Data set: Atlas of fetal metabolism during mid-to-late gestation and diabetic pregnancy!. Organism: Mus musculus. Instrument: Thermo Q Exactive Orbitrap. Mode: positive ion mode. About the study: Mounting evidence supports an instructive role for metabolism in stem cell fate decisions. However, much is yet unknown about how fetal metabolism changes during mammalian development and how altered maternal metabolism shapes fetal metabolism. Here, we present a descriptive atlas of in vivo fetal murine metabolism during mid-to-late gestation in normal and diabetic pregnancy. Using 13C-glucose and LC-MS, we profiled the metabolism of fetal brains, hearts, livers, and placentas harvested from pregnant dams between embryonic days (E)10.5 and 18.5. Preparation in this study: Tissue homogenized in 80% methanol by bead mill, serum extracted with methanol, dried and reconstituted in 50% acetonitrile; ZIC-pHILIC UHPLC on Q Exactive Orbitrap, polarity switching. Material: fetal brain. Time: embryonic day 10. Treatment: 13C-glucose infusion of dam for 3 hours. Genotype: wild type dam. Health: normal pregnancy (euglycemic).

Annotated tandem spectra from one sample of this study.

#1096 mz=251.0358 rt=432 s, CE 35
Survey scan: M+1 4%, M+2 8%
108.0115 , 6 C2H6NO2S+;
126.0218 , 100 C2H8NO3S+
Interpretation: Composition C4H15N2O6S2+; not identified further.

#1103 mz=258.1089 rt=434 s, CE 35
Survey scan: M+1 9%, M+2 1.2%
86.0968 , 8 C5H12N+;
104.1072 , 100 C5H14NO+;
124.9997 , 14 C2H6O4P+;
184.0730 , 16 C5H15NO4P+;
258.1097 , 6 C8H21NO6P+ (precursor)
Interpretation: Neutral formula C8H20NO6P ([M+H]+); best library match Glycero-3-phosphocholine, SMILES P(=O)([O-])(OCC[N+](C)(C)C)OCC(O)CO. Belongs to Glycerophospholipids.

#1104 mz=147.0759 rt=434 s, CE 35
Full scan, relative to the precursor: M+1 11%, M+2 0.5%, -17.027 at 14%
84.0448 , 77 C4H6NO+;
101.0711 , 7 C4H9N2O+;
102.0552 , 4;
130.0497 , 100 C5H8NO3+;
147.0760 , 8 C5H11N2O3+ (precursor)
Interpretation: C5H10N2O3, seen as [M+H]+; assigned to Glutamine, NC(=O)CCC(N)C(=O)O. Likely class: Carboxylic acids and derivatives.
Chance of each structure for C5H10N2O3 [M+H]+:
- Glutamine, NC(=O)CCC(N)C(=O)O (0.91)
- not listed (0.09)

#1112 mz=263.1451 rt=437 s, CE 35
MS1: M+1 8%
90.0553 , 12 C3H8NO2+;
132.0765 , 100 C4H10N3O2+
Interpretation: Composition C8H19N6O4+; not identified further. Likely class: Carboxylic acids and derivatives.

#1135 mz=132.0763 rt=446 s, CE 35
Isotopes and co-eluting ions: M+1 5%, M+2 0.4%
87.0556 , 2;
90.0324 , 2;
90.0553 , 100 C3H8NO2+;
114.0661 , 3;
132.0765 , 93 C4H10N3O2+ (precursor)
Interpretation: Composition C4H10N3O2+; not identified further.

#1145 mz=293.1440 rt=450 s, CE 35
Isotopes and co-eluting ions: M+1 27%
84.0447 , 17 C4H6NO+;
101.0712 , 5 C4H9N2O+;
130.0496 , 100 C5H8NO3+;
147.0760 , 67 C5H11N2O3+
Interpretation: Composition C10H21N4O6+; not identified further. Likely class: Carboxylic acids and derivatives.

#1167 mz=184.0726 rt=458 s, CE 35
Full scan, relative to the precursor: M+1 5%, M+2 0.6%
60.0814 , 5 C3H10N+;
86.0967 , 38 C5H12N+;
86.1172 , 1;
98.9842 , 1;
104.1074 , 1;
124.9996 , 31 C2H6O4P+;
184.0729 , 100 C5H15NO4P+ (precursor)
Interpretation: Composition C5H15NO4P+; not identified further.

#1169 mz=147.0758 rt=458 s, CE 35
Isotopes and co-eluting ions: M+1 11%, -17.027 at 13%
84.0448 , 75 C4H6NO+;
101.0711 , 7 C4H9N2O+;
102.0552 , 4 C4H8NO2+;
130.0497 , 100 C5H8NO3+;
147.0760 , 9 C5H11N2O3+ (precursor)
Interpretation: Putatively Glutamine (C5H10N2O3, [M+H]+): N=C(O)CCC(N)C(=O)O. Belongs to Organic acids and derivatives / Carboxylic acids and derivatives.

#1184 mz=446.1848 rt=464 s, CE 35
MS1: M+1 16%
61.0290 , 7 C2H5O2+;
85.0288 , 17 C4H5O2+;
91.0392 , 21 C3H7O3+;
97.0286 , 13 C5H5O2+;
103.0390 , 8 C4H7O3+;
104.0708 , 25 C4H10NO2+;
122.0810 , 12 C4H12NO3+;
127.0388 , 7 C6H7O3+;
128.0703 , 16 C6H10NO2+;
134.0808 , 7 C5H12NO3+;
146.0808 , 98 C6H12NO3+;
158.0806 , 8 C7H12NO3+;
170.0806 , 17 C8H12NO3+;
182.0808 , 5 C9H12NO3+;
188.0913 , 32 C8H14NO4+;
200.0912 , 24 C9H14NO4+;
212.0910 , 8 C10H14NO4+;
218.1012 , 8 C9H16NO5+;
230.1019 , 44 C10H16NO5+;
248.1122 , 77 C10H18NO6+;
266.1227 , 100 C10H20NO7+;
428.1746 , 10 C16H30NO12+
Interpretation: Ion C16H32NO13+, likely [M+H]+ of C16H31NO13; structure open. Likely class: Organooxygen compounds.

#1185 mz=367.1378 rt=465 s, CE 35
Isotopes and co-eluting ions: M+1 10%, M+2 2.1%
86.0967 , 4;
104.1071 , 18 C5H14NO+;
184.0729 , 100 C5H15NO4P+
Interpretation: Composition C10H29N2O8P2+; not identified further. This ion alone may not settle the call.

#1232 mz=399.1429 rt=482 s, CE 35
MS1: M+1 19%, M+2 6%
61.0113 , 3 C2H5S+;
74.0604 , 4 C3H8NO+;
86.0968 , 3;
97.0286 , 70 C5H5O2+;
102.0551 , 36 C4H8NO2+;
136.0615 , 100;
145.0315 , 5 C6H9O2S+;
163.0420 , 2 C6H11O3S+;
184.0729 , 51;
232.0826 , 2;
250.0928 , 94 C10H12N5O3+;
298.0963 , 3 C11H16N5O3S+
Interpretation: C15H22N6O5S, seen as [M+H]+. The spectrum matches S-adenosyl-L-methionine, C[S+](CCC(N)C(=O)[O-])CC1OC(n2cnc3c(N)ncnc32)C(O)C1O (MSI level 2). (Nucleosides, nucleotides, and analogues / 5-deoxyribonucleosides)

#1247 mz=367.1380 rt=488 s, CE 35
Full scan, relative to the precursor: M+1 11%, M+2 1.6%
86.0968 , 4;
104.1072 , 16 C5H14NO+;
124.9996 , 2;
184.0730 , 100 C5H15NO4P+
Interpretation: Composition C10H29N2O8P2+; not identified further. This ion alone may not settle the call.

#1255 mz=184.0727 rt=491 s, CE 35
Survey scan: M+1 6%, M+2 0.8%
60.0814 , 4 C3H10N+;
71.0734 , 1;
86.0762 , 1;
86.0968 , 36 C5H12N+;
98.9844 , 1;
104.1074 , 1;
124.9997 , 32 C2H6O4P+;
184.0730 , 100 C5H15NO4P+ (precursor)
Interpretation: Composition C5H15NO4P+; not identified further. May be an in-source fragment.

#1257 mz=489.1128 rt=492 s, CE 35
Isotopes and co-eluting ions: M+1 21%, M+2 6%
104.1071 , 2 C5H14NO+ choline;
112.0505 , 3 C4H6N3O+;
184.0729 , 94;
226.0815 , 4 C9H12N3O4+;
246.0284 , 2;
264.0388 , 100;
280.0935 , 3;
360.0590 , 3
Interpretation: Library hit: Citicoline; C14H26N4O11P2; [M+H]+; C[N+](C)(C)CCOP(=O)([O-])OP(=O)(O)OCC1OC(n2ccc(N)nc2=O)C(O)C1O.

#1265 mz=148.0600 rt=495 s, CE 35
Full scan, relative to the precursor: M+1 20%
84.0448 , 100 C4H6NO+;
102.0551 , 45 C4H8NO2+;
130.0497 , 39 C5H8NO3+;
131.0533 , 2;
148.0603 , 13 C5H10NO4+ (precursor)
Interpretation: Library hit: glutamic acid; C5H9NO4; [M+H]+; C(CC(N)C(=O)O)C(=O)O. Belongs to Organic acids and derivatives > Carboxylic acids and derivatives.

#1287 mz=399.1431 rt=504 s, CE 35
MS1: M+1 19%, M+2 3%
56.0501 , 2 C3H6N+;
61.0113 , 2 C2H5S+;
74.0240 , 2 C2H4NO2+;
74.0605 , 5 C3H8NO+;
97.0286 , 65 C5H5O2+;
102.0551 , 38 C4H8NO2+;
136.0615 , 100;
145.0314 , 6 C6H9O2S+;
163.0419 , 2 C6H11O3S+;
250.0929 , 100 C10H12N5O3+;
298.0949 , 3
Interpretation: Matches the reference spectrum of S-adenosyl-L-methionine. Formula C15H22N6O5S, ion [M+H]+, structure C[S+](CCC(N)C(=O)[O-])CC1OC(n2cnc3c(N)ncnc32)C(O)C1O. Class: Nucleosides, nucleotides, and analogues / 5-deoxyribonucleosides.

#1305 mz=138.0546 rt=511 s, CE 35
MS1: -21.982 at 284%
69.0338 , 12 C4H5O+;
71.0988 , 11;
96.0394 , 10;
96.0445 , 59 C5H6NO+;
96.9803 , 10;
138.0546 , 100 C7H8NO2+ (precursor)
Interpretation: Composition C7H8NO2+; not identified further.

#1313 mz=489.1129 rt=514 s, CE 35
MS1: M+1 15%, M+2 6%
104.1070 , 2 C5H14NO+ choline;
112.0507 , 3 C4H6N3O+;
184.0729 , 93;
226.0812 , 3 C9H12N3O4+;
246.0286 , 2;
264.0389 , 100;
280.0937 , 3;
360.0590 , 3
Interpretation: Level 2: Citicoline | C14H26N4O11P2 | [M+H]+ | C[N+](C)(C)CCOP(=O)([O-])OP(=O)(O)OCC1OC(n2ccc(N)nc2=O)C(O)C1O. Compound class: Pyrimidine nucleotides.

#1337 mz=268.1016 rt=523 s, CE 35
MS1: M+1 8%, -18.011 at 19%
60.0451 , 24 C2H6NO+;
62.8975 , 4;
65.0055 , 3;
85.0244 , 4;
85.0286 , 21 C4H5O2+;
88.0398 , 9 C3H6NO2+;
97.0288 , 7 C5H5O2+;
106.0500 , 100 C3H8NO3+;
127.0387 , 6 C6H7O3+;
136.0613 , 7 C4H10NO4+;
140.0743 , 4;
145.0505 , 4 C6H9O4+;
232.0820 , 4 C9H14NO6+;
233.1126 , 4;
250.9175 , 4
Interpretation: Ion C9H18NO8+, likely [M+H]+ of C9H17NO8; structure open.
Chance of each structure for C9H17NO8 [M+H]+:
- O-(alpha-mannosyl)-serine, NC(COC1OC(CO)C(O)C(O)C1O)C(=O)O (0.14)
- O=C(O)C(CO)NC1OC(CO)C(O)C(O)C1O (0.14)
- not listed (0.72)

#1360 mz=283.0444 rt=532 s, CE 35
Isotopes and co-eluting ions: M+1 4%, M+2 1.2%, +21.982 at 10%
142.0261 , 100 C2H9NO4P+
Interpretation: Composition C4H17N2O8P2+; not identified further.

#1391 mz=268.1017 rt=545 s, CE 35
55.9781 , 14;
60.0451 , 28 C2H6NO+;
85.0290 , 28 C4H5O2+;
88.0398 , 21 C3H6NO2+;
106.0499 , 100 C3H8NO3+;
114.0554 , 22 C5H8NO2+;
136.0616 , 26 C4H10NO4+
Interpretation: Ion C9H18NO8+, likely [M+H]+ of C9H17NO8; structure open.
Chance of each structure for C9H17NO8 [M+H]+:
- O-(alpha-mannosyl)-serine, NC(COC1OC(CO)C(O)C(O)C1O)C(=O)O (0.14)
- O=C(O)C(CO)NC1OC(CO)C(O)C(O)C1O (0.14)
- not listed (0.72)

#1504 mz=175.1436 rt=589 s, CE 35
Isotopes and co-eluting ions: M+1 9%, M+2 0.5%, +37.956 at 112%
84.0812 , 94 C5H10N+;
88.0219 , 11;
130.0319 , 10;
130.0473 , 2;
130.0861 , 100 C6H12NO2+;
130.1224 , 22 C7H16NO+;
158.1175 , 5 C8H16NO2+;
175.1438 , 63 C8H19N2O2+ (precursor)
Interpretation: Ion C8H19N2O2+, likely [M+H]+ of C8H18N2O2; structure open. Likely class: Carboxylic acids and derivatives.
Chance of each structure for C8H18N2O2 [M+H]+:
- N6,N6-Dimethyllysine, CN(C)CCCCC(N)C(=O)O (0.38)
- 2-amino-6-(ethylamino)hexanoic acid, CCNCCCCC(N)C(=O)O (0.05)
- not listed (0.57)

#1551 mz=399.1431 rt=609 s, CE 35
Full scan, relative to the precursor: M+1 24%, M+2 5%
56.0064 , 4;
97.0286 , 62 C5H5O2+;
102.0552 , 32 C4H8NO2+;
136.0615 , 94;
245.9624 , 6;
250.0928 , 100 C10H12N5O3+;
343.1377 , 5;
360.8491 , 5
Interpretation: Composition C15H23N6O5S+; not identified further. Likely class: 5'-deoxyribonucleosides.

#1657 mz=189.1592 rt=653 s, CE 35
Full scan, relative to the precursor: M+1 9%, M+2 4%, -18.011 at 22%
60.0814 , 23 C3H10N+;
84.0811 , 77 C5H10N+;
130.0860 , 100 C6H12NO2+;
144.1379 , 5 C8H18NO+;
189.1593 , 53 C9H21N2O2+ (precursor)
Interpretation: Composition C9H21N2O2+; not identified further. Likely class: Carboxylic acids and derivatives.

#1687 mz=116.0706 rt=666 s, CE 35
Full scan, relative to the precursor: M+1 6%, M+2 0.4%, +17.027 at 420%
70.0657 , 100 C4H8N+ pyrrolinium (proline/pyrrolidine immonium);
116.0706 , 52 C5H10NO2+ (precursor)
Interpretation: C5H9NO2, seen as [M+H]+; assigned to Proline, O=C(O)C1CCCN1. Likely class: Carboxylic acids and derivatives.
Chance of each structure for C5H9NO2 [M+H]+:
- Proline, O=C(O)C1CCCN1 (0.92)
- not listed (0.08)
